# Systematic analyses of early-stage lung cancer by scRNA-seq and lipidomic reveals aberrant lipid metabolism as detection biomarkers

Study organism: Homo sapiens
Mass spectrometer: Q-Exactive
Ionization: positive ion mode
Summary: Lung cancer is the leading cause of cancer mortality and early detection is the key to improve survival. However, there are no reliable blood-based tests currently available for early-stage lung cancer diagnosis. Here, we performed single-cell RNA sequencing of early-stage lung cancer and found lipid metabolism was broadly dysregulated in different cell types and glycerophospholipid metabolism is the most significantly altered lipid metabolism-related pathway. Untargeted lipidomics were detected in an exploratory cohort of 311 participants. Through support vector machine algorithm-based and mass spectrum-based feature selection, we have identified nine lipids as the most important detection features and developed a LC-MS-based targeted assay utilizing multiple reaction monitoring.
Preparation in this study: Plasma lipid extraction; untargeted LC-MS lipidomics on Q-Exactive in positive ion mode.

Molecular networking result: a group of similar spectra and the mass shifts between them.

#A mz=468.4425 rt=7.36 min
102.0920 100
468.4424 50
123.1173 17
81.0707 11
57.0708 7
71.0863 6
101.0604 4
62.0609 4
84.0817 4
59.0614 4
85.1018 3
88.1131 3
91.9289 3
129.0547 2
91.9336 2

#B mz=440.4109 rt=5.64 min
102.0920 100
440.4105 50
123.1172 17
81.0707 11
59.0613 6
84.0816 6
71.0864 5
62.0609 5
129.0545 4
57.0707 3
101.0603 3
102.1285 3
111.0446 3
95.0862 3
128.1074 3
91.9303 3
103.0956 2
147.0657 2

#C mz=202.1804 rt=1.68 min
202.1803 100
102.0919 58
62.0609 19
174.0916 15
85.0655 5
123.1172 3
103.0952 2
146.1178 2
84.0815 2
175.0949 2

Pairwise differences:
A - C: 266.2621 (+C18H34O)
A - B: 28.0316 (+C2H4)

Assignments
C: [M+H]+, C11H23NO2, CC1(C)CC(O)CC(C)(C)N1CCO, 4-Hydroxy-1-(2-hydroxyethyl)-2,2,6,6-tetramethylpiperidine [level 2]
A: Best formula C29H57NO3 as [M+H]+; not identified further.
B: C27H54NO3+ fits the precursor and fragments; [M+H]+ of C27H53NO3. Structure not assigned.
